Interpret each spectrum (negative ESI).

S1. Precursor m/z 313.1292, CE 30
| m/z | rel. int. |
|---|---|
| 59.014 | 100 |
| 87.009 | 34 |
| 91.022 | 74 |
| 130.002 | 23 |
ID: Ion formula C15H21O7-; adduct and structure open. This ion alone may not settle the call. Confidence 0.97. Observed at 287 s.
Fragment ions: 87.009 = C3H3O3-; 59.014 = C2H3O2-

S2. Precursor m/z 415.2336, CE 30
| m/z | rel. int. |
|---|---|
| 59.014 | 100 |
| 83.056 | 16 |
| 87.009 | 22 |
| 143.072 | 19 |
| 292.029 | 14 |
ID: Ion formula C21H35O8-; adduct and structure open. Confidence 0.98. Observed at 288 s.
Fragment ions: 143.072 = C7H11O3-; 87.009 = C3H3O3-; 59.014 = C2H3O2-

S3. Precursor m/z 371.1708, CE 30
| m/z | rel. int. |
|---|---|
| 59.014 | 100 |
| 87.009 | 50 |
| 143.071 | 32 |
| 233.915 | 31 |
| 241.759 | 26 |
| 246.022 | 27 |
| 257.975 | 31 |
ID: Ion formula C18H27O8-; adduct and structure open. Confidence 0.98. Observed at 288 s.
Fragment ions: 143.071 = C7H11O3-; 87.009 = C3H3O3-; 59.014 = C2H3O2-

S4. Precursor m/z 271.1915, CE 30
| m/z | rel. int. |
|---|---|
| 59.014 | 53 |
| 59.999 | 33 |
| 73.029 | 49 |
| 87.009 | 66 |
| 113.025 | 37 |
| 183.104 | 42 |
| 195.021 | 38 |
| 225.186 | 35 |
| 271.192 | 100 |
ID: Ion formula C15H27O4-; adduct and structure open. Confidence 0.98. Observed at 288 s.
Fragment ions: 271.192 = C15H27O4- precursor; 225.186 = C14H25O2- (loss of CH2O2); 183.104 = C10H15O3- (loss of C5H12O); 113.025 = C5H5O3-; 87.009 = C3H3O3-; 73.029 = C3H5O2-; 59.014 = C2H3O2-

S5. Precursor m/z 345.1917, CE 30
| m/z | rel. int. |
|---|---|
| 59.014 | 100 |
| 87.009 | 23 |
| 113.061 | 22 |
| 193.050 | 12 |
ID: Ion formula C17H29O7-; adduct and structure open. Confidence 0.97. Observed at 288 s.
Fragment ions: 113.061 = C6H9O2-; 87.009 = C3H3O3-; 59.014 = C2H3O2-

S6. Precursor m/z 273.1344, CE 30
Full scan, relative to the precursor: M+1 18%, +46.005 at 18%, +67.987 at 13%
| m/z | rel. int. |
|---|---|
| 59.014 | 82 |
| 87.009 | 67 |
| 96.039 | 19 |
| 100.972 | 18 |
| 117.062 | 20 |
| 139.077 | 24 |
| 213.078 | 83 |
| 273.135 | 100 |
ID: Ion formula C13H21O6-; adduct and structure open. Confidence 0.99. Observed at 289 s.
Fragment ions: 273.135 = C13H21O6- precursor; 213.078 = C10H13O5- (loss of C3H8O); 139.077 = C8H11O2-; 87.009 = C3H3O3-; 59.014 = C2H3O2-

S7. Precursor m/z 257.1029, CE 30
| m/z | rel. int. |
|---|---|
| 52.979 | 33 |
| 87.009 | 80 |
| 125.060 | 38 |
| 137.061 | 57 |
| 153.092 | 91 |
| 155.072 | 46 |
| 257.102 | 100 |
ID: Ion formula C12H17O6-; adduct and structure open. Confidence 0.98. Observed at 289 s.
Fragment ions: 257.102 = C12H17O6- precursor; 153.092 = C9H13O2-; 137.061 = C8H9O2-; 125.060 = C7H9O2-; 87.009 = C3H3O3-

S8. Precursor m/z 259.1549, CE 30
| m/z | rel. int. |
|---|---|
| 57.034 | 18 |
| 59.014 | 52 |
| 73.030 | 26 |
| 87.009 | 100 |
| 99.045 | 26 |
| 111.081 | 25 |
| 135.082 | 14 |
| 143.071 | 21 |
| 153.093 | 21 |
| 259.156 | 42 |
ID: Ion formula C13H23O5-; adduct and structure open. Confidence 1.00. Observed at 289 s.
Fragment ions: 259.156 = C13H23O5- precursor; 153.093 = C9H13O2-; 143.071 = C7H11O3-; 135.082 = C9H11O-; 111.081 = C7H11O-; 99.045 = C5H7O2-; 87.009 = C3H3O3-; 73.030 = C3H5O2-; 59.014 = C2H3O2-; 57.034 = C3H5O-

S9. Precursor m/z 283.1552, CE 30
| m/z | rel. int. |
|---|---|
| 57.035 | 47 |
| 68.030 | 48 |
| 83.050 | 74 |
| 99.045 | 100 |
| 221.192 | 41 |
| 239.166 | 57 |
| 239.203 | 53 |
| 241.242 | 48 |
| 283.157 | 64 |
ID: Ion formula C15H23O5-; adduct and structure open. Confidence 0.98. Observed at 289 s.
Fragment ions: 283.157 = C15H23O5- precursor; 239.166 = C14H23O3- (loss of CO2); 99.045 = C5H7O2-; 83.050 = C5H7O-; 57.035 = C3H5O-

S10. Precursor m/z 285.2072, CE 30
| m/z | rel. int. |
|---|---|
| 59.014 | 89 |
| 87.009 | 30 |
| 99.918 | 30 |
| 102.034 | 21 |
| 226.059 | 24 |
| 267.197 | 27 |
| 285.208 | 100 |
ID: Ion formula C16H29O4-; adduct and structure open. Confidence 1.00. Observed at 289 s.
Fragment ions: 285.208 = C16H29O4- precursor; 267.197 = C16H27O3- (loss of H2O); 87.009 = C3H3O3-; 59.014 = C2H3O2-

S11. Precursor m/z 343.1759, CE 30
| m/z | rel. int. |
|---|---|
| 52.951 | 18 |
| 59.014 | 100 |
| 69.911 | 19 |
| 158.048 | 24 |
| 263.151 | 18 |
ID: Ion formula C17H27O7-; adduct and structure open. Confidence 0.92. Observed at 289 s.
Fragment ions: 263.151 = C12H23O6- (loss of C5H4O); 59.014 = C2H3O2-

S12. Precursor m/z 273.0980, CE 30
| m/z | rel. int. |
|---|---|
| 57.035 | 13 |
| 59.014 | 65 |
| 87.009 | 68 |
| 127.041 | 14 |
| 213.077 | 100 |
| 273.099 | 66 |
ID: Ion formula C12H17O7-; adduct and structure open. Confidence 0.99. Observed at 290 s.
Fragment ions: 273.099 = C12H17O7- precursor; 213.077 = C10H13O5- (loss of C2H4O2); 127.041 = C6H7O3-; 87.009 = C3H3O3-; 59.014 = C2H3O2-; 57.035 = C3H5O-

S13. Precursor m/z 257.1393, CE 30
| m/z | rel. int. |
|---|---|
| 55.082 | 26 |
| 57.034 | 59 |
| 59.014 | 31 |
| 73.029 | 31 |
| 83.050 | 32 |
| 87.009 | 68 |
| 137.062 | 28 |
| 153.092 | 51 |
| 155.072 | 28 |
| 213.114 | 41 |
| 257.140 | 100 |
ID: Ion formula C13H21O5-; adduct and structure open. Confidence 1.00. Observed at 290 s.
Fragment ions: 257.140 = C13H21O5- precursor; 213.114 = C11H17O4- (loss of C2H4O); 155.072 = C8H11O3-; 153.092 = C9H13O2-; 137.062 = C8H9O2-; 87.009 = C3H3O3-; 83.050 = C5H7O-; 73.029 = C3H5O2-; 59.014 = C2H3O2-; 57.034 = C3H5O-

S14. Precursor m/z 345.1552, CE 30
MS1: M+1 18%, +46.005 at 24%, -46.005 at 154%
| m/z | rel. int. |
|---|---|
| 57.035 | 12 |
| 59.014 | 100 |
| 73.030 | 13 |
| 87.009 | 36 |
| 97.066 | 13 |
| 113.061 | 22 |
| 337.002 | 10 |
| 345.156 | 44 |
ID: Ion formula C16H25O8-; adduct and structure open. Confidence 0.97. Observed at 290 s.
Fragment ions: 345.156 = C16H25O8- precursor; 113.061 = C6H9O2-; 97.066 = C6H9O-; 87.009 = C3H3O3-; 73.030 = C3H5O2-; 59.014 = C2H3O2-; 57.035 = C3H5O-

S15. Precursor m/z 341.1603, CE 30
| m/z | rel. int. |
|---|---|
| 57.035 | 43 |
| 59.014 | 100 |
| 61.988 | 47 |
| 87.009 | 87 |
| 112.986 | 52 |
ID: Ion formula C17H25O7-; adduct and structure open. Confidence 0.90. Observed at 291 s.
Fragment ions: 87.009 = C3H3O3-; 59.014 = C2H3O2-; 57.035 = C3H5O-

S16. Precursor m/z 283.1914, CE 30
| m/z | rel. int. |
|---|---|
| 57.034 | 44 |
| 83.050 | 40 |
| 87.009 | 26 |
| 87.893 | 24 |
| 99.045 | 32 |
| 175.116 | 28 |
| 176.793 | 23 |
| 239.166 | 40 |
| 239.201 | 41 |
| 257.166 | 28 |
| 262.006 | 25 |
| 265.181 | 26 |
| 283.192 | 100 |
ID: Ion formula C16H27O4-; adduct and structure open. Confidence 0.96. Observed at 291 s.
Fragment ions: 283.192 = C16H27O4- precursor; 265.181 = C16H25O3- (loss of H2O); 239.201 = C15H27O2- (loss of CO2); 99.045 = C5H7O2-; 87.009 = C3H3O3-; 83.050 = C5H7O-; 57.034 = C3H5O-
Candidates for C16H28O4 [M-H]-, with the chance of each: 0.30 Koninginin A, CCCCCCC1OC23OC1CCC2C(O)CCC3O; 0.08 10-Hexyl-11,12-dioxatricyclo[7.2.1.01,6]dodecane-2,3-diol, CCCCCCC1OC23OC1CCC2CCC(O)C3O; 0.07 12-(3-acetyloxiran-2-yl)dodecanoic acid, CC(=O)C1OC1CCCCCCCCCCCC(=O)O; 0.04 1-(3-carboxypropyl)cycloundecane-1-carboxylic acid, O=C(O)CCCC1(C(=O)O)CCCCCCCCCC1; 0.03 11,12-dihydroxy-3,7,12-trimethyltrideca-2,6-dienoic acid, CC(=CC(=O)O)CCC=C(C)CCCC(O)C(C)(C)O; 0.48 not listed

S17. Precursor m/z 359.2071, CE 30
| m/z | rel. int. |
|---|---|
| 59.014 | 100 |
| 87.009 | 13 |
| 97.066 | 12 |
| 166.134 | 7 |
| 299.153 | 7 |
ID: Ion formula C18H31O7-; adduct and structure open. Confidence 0.98. Observed at 291 s.
Fragment ions: 97.066 = C6H9O-; 87.009 = C3H3O3-; 59.014 = C2H3O2-

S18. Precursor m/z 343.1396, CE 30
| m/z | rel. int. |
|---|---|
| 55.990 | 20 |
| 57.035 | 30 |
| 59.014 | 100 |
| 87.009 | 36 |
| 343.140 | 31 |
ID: Ion formula C16H23O8-; adduct and structure open. Confidence 0.99. Observed at 291 s.
Fragment ions: 343.140 = C16H23O8- precursor; 87.009 = C3H3O3-; 59.014 = C2H3O2-; 57.035 = C3H5O-

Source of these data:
Source: Caenorhabditis elegans
Instrument: Thermo Orbitrap ID-X Tribrid
Time: day 1 adult
Material: whole worms (day 1 adults)
Genotype: wild type
Medium: NGM plates with OP50, 51 mM NaCl
Method: negative mode lipidomics, C18
Run details: sample source: C.Elegans tissue
Study: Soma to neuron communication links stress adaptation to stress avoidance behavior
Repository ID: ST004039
